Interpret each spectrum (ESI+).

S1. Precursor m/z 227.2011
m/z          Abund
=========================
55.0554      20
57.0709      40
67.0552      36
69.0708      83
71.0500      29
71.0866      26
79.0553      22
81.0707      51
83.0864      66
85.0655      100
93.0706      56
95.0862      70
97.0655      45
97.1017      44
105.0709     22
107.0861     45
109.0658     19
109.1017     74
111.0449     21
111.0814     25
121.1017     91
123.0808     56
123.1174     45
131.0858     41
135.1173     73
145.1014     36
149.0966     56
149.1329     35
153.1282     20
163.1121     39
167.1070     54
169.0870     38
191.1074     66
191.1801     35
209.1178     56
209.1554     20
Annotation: Ion C14H27O2+, likely [M+H]+ of C14H26O2; structure open. Likely class: Fatty Acyls. Retention time: 15.5 min.
Peak formulas, by exact mass: 55.0554 C4H7+; 57.0709 C4H9+; 67.0552 C5H7+; 69.0708 C5H9+; 71.0500 C4H7O+; 71.0866 C5H11+; 79.0553 C6H7+; 81.0707 C6H9+; 83.0864 C6H11+; 85.0655 C5H9O+; 93.0706 C7H9+; 95.0862 C7H11+; 97.0655 C6H9O+; 97.1017 C7H13+; 105.0709 C8H9+; 107.0861 C8H11+; 109.0658 C7H9O+; 109.1017 C8H13+; 111.0814 C7H11O+; 121.1017 C9H13+; 123.0808 C8H11O+; 123.1174 C9H15+; 149.1329 C11H17+; 153.1282 C10H17O+; 191.1801 C14H23+

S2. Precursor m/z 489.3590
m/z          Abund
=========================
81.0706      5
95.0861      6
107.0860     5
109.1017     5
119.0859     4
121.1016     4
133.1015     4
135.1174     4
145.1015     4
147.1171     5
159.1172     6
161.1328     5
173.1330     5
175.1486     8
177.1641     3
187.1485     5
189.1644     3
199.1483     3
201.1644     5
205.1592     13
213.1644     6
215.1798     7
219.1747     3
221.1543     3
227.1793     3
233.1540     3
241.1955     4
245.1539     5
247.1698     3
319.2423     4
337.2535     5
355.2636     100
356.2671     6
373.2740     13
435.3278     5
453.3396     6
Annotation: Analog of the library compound (C#CCCCCOC(=O)CCC(C)C1CCC2C3C(O)CC4CC(O)CCC4(C)C3CC(=O)C12C); mass difference +2.0157, +H2. (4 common, 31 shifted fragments) Formula C30H48O5, [M+H]+. The formula is firmer than the structure. Retention time: 15.5 min.
Peak formulas, by exact mass: 81.0706 C6H9+; 107.0860 C8H11+; 109.1017 C8H13+; 119.0859 C9H11+; 121.1016 C9H13+; 133.1015 C10H13+; 135.1174 C10H15+; 145.1015 C11H13+; 147.1171 C11H15+; 159.1172 C12H15+; 161.1328 C12H17+; 173.1330 C13H17+; 175.1486 C13H19+; 187.1485 C14H19+; 189.1644 C14H21+; 199.1483 C15H19+; 201.1644 C15H21+; 213.1644 C16H21+; 215.1798 C16H23+; 227.1793 C17H23+; 241.1955 C18H25+; 245.1539 C16H21O2+; 247.1698 C16H23O2+; 355.2636 C24H35O2+; 373.2740 C24H37O3+; 435.3278 C30H43O2+; 453.3396 C30H45O3+

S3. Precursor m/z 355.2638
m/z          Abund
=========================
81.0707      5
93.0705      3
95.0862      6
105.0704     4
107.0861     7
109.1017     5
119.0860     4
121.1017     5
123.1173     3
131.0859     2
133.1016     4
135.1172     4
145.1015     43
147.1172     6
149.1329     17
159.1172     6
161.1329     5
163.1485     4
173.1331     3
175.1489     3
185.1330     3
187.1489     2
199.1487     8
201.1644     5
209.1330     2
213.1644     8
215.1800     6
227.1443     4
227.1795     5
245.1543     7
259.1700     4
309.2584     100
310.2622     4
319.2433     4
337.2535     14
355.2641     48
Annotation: Ion formula C24H35O2+; adduct and structure open. Likely class: Steroids and steroid derivatives. Retention time: 15.4 min.
Peak formulas, by exact mass: 81.0707 C6H9+; 95.0862 C7H11+; 107.0861 C8H11+; 109.1017 C8H13+; 121.1017 C9H13+; 145.1015 C11H13+; 147.1172 C11H15+; 149.1329 C11H17+; 159.1172 C12H15+; 161.1329 C12H17+; 163.1485 C12H19+; 199.1487 C15H19+; 201.1644 C15H21+; 213.1644 C16H21+; 215.1800 C16H23+; 227.1443 C16H19O+; 227.1795 C17H23+; 245.1543 C16H21O2+; 259.1700 C17H23O2+; 309.2584 C23H33+; 319.2433 C24H31+; 337.2535 C24H33O+; 355.2641 precursor

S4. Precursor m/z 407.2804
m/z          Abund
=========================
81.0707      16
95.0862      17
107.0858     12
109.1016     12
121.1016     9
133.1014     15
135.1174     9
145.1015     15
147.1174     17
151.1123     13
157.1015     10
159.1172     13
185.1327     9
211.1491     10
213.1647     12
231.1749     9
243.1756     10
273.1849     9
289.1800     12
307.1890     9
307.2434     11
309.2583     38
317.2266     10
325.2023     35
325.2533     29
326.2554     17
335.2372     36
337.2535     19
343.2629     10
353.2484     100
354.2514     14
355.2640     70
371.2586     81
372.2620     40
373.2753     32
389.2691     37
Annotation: Ion formula C24H39O5+; adduct and structure open. Retention time: 15.5 min.
Peak formulas, by exact mass: 81.0707 C6H9+; 95.0862 C7H11+; 107.0858 C8H11+; 109.1016 C8H13+; 121.1016 C9H13+; 133.1014 C10H13+; 135.1174 C10H15+; 145.1015 C11H13+; 147.1174 C11H15+; 151.1123 C10H15O+; 157.1015 C12H13+; 159.1172 C12H15+; 185.1327 C14H17+; 211.1491 C16H19+; 213.1647 C16H21+; 231.1749 C16H23O+; 243.1756 C17H23O+; 273.1849 C18H25O2+; 289.1800 C18H25O3+; 307.2434 C23H31+; 309.2583 C23H33+; 317.2266 C24H29+; 325.2023 C18H29O5+; 325.2533 C23H33O+; 335.2372 C24H31O+; 343.2629 C23H35O2+; 353.2484 C24H33O2+; 371.2586 C24H35O3+; 389.2691 C24H37O4+

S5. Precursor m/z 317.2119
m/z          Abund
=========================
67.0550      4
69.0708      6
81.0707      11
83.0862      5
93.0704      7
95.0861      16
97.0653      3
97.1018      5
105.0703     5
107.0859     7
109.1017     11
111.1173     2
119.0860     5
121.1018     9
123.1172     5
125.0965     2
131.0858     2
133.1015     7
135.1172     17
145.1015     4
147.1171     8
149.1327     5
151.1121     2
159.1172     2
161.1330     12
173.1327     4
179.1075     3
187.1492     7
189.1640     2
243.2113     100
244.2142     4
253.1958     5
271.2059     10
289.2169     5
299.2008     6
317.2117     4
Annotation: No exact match. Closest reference: Gibberellin A12, C=C1CC23CC1CCC2C1(C)CCCC(C)(C(=O)O)C1C3C(=O)O ([M+H-H2O]+ 315.1955), shifted by +2.0157 (+H2). 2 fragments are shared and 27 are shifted. That gives C20H29O3+. Treat the relationship as a lead only. Retention time: 15.5 min.
Peak formulas, by exact mass: 81.0707 C6H9+; 83.0862 C6H11+; 93.0704 C7H9+; 95.0861 C7H11+; 97.1018 C7H13+; 105.0703 C8H9+; 107.0859 C8H11+; 109.1017 C8H13+; 111.1173 C8H15+; 119.0860 C9H11+; 121.1018 C9H13+; 123.1172 C9H15+; 131.0858 C10H11+; 133.1015 C10H13+; 135.1172 C10H15+; 145.1015 C11H13+; 147.1171 C11H15+; 149.1327 C11H17+; 159.1172 C12H15+; 161.1330 C12H17+; 173.1327 C13H17+; 179.1075 C11H15O2+; 187.1492 C14H19+; 243.2113 C18H27+; 271.2059 C19H27O+; 289.2169 C19H29O2+; 317.2117 precursor

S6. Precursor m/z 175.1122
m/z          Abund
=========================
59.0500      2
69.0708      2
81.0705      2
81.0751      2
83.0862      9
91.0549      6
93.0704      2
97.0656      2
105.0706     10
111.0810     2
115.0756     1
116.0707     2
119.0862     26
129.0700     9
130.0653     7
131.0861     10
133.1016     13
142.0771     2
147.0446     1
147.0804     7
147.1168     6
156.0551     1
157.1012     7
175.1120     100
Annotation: Ion formula C12H15O+; adduct and structure open. Retention time: 15.6 min.
Peak formulas, by exact mass: 59.0500 C3H7O+; 69.0708 C5H9+; 81.0705 C6H9+; 83.0862 C6H11+; 91.0549 C7H7+; 93.0704 C7H9+; 97.0656 C6H9O+; 105.0706 C8H9+; 111.0810 C7H11O+; 119.0862 C9H11+; 129.0700 C10H9+; 131.0861 C10H11+; 133.1016 C10H13+; 147.0804 C10H11O+; 147.1168 C11H15+; 157.1012 C12H13+; 175.1120 precursor

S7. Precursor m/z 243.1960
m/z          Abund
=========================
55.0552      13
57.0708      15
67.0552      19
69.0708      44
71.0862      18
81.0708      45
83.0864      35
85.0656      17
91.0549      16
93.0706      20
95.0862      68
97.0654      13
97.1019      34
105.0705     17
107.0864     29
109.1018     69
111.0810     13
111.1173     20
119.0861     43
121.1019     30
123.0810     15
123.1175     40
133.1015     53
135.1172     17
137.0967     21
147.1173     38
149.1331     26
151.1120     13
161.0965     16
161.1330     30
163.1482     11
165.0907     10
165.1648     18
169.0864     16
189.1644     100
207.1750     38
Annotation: Ion formula C14H27O3+; adduct and structure open. Retention time: 15.5 min.
Peak formulas, by exact mass: 55.0552 C4H7+; 57.0708 C4H9+; 67.0552 C5H7+; 69.0708 C5H9+; 71.0862 C5H11+; 81.0708 C6H9+; 83.0864 C6H11+; 85.0656 C5H9O+; 91.0549 C7H7+; 93.0706 C7H9+; 95.0862 C7H11+; 97.0654 C6H9O+; 97.1019 C7H13+; 105.0705 C8H9+; 107.0864 C8H11+; 109.1018 C8H13+; 111.0810 C7H11O+; 111.1173 C8H15+; 119.0861 C9H11+; 121.1019 C9H13+; 123.0810 C8H11O+; 123.1175 C9H15+; 133.1015 C10H13+; 147.1173 C11H15+; 149.1331 C11H17+; 161.1330 C12H17+; 163.1482 C12H19+; 165.1648 C12H21+; 189.1644 C14H21+; 207.1750 C14H23O+

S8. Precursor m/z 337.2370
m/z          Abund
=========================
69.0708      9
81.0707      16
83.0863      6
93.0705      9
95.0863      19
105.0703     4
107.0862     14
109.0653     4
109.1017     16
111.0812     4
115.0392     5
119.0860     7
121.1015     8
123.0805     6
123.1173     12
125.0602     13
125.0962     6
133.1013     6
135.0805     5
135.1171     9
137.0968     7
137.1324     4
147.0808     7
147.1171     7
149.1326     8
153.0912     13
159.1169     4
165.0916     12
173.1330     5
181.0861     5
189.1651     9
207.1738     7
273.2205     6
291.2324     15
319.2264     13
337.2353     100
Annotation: No annotation. Retention time: 15.6 min.

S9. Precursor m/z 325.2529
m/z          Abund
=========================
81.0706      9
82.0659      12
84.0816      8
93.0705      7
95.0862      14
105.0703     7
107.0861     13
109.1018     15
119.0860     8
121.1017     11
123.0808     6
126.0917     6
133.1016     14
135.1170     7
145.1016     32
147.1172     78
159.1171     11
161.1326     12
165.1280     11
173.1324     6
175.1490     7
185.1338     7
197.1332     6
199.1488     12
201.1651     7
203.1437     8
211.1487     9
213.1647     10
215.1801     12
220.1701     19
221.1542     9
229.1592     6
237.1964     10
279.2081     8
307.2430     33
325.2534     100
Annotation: The ion is best explained as C23H33O+. Retention time: 15.6 min.
Peak formulas, by exact mass: 81.0706 C6H9+; 93.0705 C7H9+; 95.0862 C7H11+; 105.0703 C8H9+; 107.0861 C8H11+; 109.1018 C8H13+; 119.0860 C9H11+; 121.1017 C9H13+; 123.0808 C8H11O+; 133.1016 C10H13+; 135.1170 C10H15+; 145.1016 C11H13+; 147.1172 C11H15+; 159.1171 C12H15+; 161.1326 C12H17+; 165.1280 C11H17O+; 173.1324 C13H17+; 175.1490 C13H19+; 185.1338 C14H17+; 197.1332 C15H17+; 199.1488 C15H19+; 201.1651 C15H21+; 203.1437 C14H19O+; 211.1487 C16H19+; 213.1647 C16H21+; 215.1801 C16H23+; 229.1592 C16H21O+; 307.2430 C23H31+; 325.2534 precursor

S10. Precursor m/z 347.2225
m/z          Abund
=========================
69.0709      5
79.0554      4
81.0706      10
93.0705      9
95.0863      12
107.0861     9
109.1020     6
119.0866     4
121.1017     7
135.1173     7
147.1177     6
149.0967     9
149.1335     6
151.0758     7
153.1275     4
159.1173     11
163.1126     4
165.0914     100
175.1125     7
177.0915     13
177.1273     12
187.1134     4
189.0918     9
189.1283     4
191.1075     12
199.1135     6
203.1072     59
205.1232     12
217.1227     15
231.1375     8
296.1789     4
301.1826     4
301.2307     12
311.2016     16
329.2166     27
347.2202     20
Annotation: Ion C21H31O4+, likely [M+H]+ of C21H30O4; structure open. Retention time: 15.6 min.
Structure candidates for C21H30O4 [M+H]+, most likely first: Cc1c(C)c2c(c(C)c1O)C=CC(C)(CCCC(C)CCC(=O)O)O2 (in silico): 13%; none of these: 87%
Peak formulas, by exact mass: 69.0709 C5H9+; 81.0706 C6H9+; 93.0705 C7H9+; 95.0863 C7H11+; 107.0861 C8H11+; 109.1020 C8H13+; 121.1017 C9H13+; 135.1173 C10H15+; 147.1177 C11H15+; 149.0967 C10H13O+; 149.1335 C11H17+; 151.0758 C9H11O2+; 159.1173 C12H15+; 165.0914 C10H13O2+; 175.1125 C12H15O+; 177.0915 C11H13O2+; 177.1273 C12H17O+; 187.1134 C13H15O+; 189.0918 C12H13O2+; 191.1075 C12H15O2+; 199.1135 C14H15O+; 203.1072 C13H15O2+; 205.1232 C13H17O2+; 217.1227 C14H17O2+; 301.1826 C19H25O3+; 311.2016 C21H27O2+; 347.2202 precursor

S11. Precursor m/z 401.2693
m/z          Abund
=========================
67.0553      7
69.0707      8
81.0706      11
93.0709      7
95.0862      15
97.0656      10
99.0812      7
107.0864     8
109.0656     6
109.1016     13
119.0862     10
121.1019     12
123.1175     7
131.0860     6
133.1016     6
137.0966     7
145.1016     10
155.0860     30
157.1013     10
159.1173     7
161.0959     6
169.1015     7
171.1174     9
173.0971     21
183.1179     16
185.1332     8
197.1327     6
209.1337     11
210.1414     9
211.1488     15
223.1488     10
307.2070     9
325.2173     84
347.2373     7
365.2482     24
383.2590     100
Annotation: Ion formula C25H37O4+; adduct and structure open. Retention time: 15.5 min.
Peak formulas, by exact mass: 67.0553 C5H7+; 69.0707 C5H9+; 81.0706 C6H9+; 93.0709 C7H9+; 95.0862 C7H11+; 97.0656 C6H9O+; 99.0812 C6H11O+; 107.0864 C8H11+; 109.0656 C7H9O+; 109.1016 C8H13+; 119.0862 C9H11+; 121.1019 C9H13+; 123.1175 C9H15+; 131.0860 C10H11+; 133.1016 C10H13+; 137.0966 C9H13O+; 145.1016 C11H13+; 155.0860 C12H11+; 157.1013 C12H13+; 159.1173 C12H15+; 161.0959 C11H13O+; 169.1015 C13H13+; 171.1174 C13H15+; 173.0971 C12H13O+; 183.1179 C14H15+; 185.1332 C14H17+; 197.1327 C15H17+; 209.1337 C16H17+; 211.1488 C16H19+; 223.1488 C17H19+; 307.2070 C22H27O+; 325.2173 C22H29O2+; 347.2373 C25H31O+; 365.2482 C25H33O2+; 383.2590 C25H35O3+

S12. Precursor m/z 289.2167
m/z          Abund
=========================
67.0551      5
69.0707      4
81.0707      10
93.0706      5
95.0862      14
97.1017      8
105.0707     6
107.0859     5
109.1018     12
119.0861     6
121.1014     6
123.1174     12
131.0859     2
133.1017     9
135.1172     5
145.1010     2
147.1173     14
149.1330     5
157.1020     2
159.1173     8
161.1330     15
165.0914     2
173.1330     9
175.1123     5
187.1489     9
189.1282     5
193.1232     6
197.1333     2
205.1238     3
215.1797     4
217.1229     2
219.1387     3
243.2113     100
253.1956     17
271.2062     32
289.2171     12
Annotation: Ion formula C19H29O2+; adduct and structure open. Retention time: 15.5 min.
Peak formulas, by exact mass: 67.0551 C5H7+; 69.0707 C5H9+; 81.0707 C6H9+; 93.0706 C7H9+; 95.0862 C7H11+; 97.1017 C7H13+; 105.0707 C8H9+; 107.0859 C8H11+; 109.1018 C8H13+; 119.0861 C9H11+; 121.1014 C9H13+; 123.1174 C9H15+; 133.1017 C10H13+; 135.1172 C10H15+; 147.1173 C11H15+; 149.1330 C11H17+; 159.1173 C12H15+; 161.1330 C12H17+; 173.1330 C13H17+; 175.1123 C12H15O+; 187.1489 C14H19+; 189.1282 C13H17O+; 193.1232 C12H17O2+; 215.1797 C16H23+; 243.2113 C18H27+; 253.1956 C19H25+; 271.2062 C19H27O+; 289.2171 precursor

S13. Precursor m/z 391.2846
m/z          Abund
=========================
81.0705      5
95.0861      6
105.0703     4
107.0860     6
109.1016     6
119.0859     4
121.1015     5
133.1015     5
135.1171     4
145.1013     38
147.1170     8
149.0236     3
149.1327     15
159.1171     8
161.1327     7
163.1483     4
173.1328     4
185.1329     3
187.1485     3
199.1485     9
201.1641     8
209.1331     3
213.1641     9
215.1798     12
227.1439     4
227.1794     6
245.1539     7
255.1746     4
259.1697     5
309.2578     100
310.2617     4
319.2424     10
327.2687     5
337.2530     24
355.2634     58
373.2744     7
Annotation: Putatively 12-Ketolithocholic acid (C24H38O4, [M+H]+): CC(CCC(=O)O)C1CCC2C3CCC4CC(O)CCC4(C)C3CC(=O)C12C. Retention time: 15.5 min.
Peak formulas, by exact mass: 81.0705 C6H9+; 95.0861 C7H11+; 105.0703 C8H9+; 107.0860 C8H11+; 109.1016 C8H13+; 119.0859 C9H11+; 121.1015 C9H13+; 133.1015 C10H13+; 135.1171 C10H15+; 145.1013 C11H13+; 147.1170 C11H15+; 149.1327 C11H17+; 159.1171 C12H15+; 161.1327 C12H17+; 163.1483 C12H19+; 173.1328 C13H17+; 185.1329 C14H17+; 187.1485 C14H19+; 199.1485 C15H19+; 201.1641 C15H21+; 209.1331 C16H17+; 213.1641 C16H21+; 215.1798 C16H23+; 227.1794 C17H23+; 245.1539 C16H21O2+; 259.1697 C17H23O2+; 309.2578 C23H33+; 319.2424 C24H31+; 327.2687 C23H35O+; 337.2530 C24H33O+; 355.2634 C24H35O2+; 373.2744 C24H37O3+

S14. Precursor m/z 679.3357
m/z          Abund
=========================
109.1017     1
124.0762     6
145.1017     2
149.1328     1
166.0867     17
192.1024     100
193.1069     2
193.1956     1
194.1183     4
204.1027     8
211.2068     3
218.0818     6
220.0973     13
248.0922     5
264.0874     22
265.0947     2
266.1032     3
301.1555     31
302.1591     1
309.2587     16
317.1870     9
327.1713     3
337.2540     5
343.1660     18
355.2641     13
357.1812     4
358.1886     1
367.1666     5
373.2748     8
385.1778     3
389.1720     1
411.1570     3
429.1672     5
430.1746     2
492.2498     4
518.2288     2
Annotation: No annotation. Retention time: 15.4 min.

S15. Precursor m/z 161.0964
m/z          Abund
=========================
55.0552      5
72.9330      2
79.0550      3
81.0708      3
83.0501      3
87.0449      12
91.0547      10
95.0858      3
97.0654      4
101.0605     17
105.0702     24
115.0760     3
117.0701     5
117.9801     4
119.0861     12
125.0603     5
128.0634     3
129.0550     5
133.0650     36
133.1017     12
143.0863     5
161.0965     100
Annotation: Ion formula C11H13O+; adduct and structure open. Possibly formed in the source. Retention time: 15.5 min.
Peak formulas, by exact mass: 55.0552 C4H7+; 79.0550 C6H7+; 81.0708 C6H9+; 83.0501 C5H7O+; 91.0547 C7H7+; 95.0858 C7H11+; 97.0654 C6H9O+; 105.0702 C8H9+; 117.0701 C9H9+; 119.0861 C9H11+; 133.0650 C9H9O+; 133.1017 C10H13+; 143.0863 C11H11+; 161.0965 precursor

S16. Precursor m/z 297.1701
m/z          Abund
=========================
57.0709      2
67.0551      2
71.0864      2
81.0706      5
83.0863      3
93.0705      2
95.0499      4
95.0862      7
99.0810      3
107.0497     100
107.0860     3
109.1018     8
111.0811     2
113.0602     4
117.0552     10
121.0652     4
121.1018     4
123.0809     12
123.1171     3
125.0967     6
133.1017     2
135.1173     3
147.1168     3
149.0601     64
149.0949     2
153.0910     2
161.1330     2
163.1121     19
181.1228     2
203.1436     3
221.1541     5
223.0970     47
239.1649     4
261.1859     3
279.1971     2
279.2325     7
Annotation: Ion formula C16H25O5+; adduct and structure open. Retention time: 15.4 min.
Peak formulas, by exact mass: 81.0706 C6H9+; 95.0862 C7H11+; 107.0497 C7H7O+; 109.1018 C8H13+; 117.0552 C5H9O3+; 121.1018 C9H13+; 123.0809 C8H11O+; 125.0967 C8H13O+; 149.0601 C9H9O2+; 163.1121 C11H15O+; 221.1541 C14H21O2+; 223.0970 C12H15O4+; 239.1649 C14H23O3+

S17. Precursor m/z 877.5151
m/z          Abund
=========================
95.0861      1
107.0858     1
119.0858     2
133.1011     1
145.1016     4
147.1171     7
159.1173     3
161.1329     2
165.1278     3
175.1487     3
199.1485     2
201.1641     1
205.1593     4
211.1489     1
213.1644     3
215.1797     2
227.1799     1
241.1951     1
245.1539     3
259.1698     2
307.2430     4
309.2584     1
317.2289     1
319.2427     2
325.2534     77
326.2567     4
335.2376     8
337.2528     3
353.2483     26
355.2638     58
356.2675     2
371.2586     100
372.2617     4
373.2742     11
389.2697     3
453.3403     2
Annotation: Not annotated. Retention time: 15.6 min.

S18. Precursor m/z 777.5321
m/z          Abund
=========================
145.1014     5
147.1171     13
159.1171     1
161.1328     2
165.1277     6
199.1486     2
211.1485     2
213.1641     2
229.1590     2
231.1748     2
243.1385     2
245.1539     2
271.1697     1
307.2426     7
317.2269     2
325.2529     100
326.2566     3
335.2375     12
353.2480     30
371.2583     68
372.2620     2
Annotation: Ion formula C48H73O8+; adduct and structure open. Retention time: 15.6 min.
Peak formulas, by exact mass: 145.1014 C11H13+; 147.1171 C11H15+; 165.1277 C11H17O+; 307.2426 C23H31+; 325.2529 C23H33O+; 335.2375 C24H31O+; 353.2480 C24H33O2+; 371.2583 C24H35O3+

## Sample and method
Sample origin: Mus musculus
MS platform: Q-Exactive
Study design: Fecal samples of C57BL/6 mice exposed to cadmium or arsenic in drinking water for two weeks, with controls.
Time: 2 weeks exposure
Method: nanoLC Q-Exactive positive DDA
Material: feces
Strain: C57BL/6
Medium: drinking water
Data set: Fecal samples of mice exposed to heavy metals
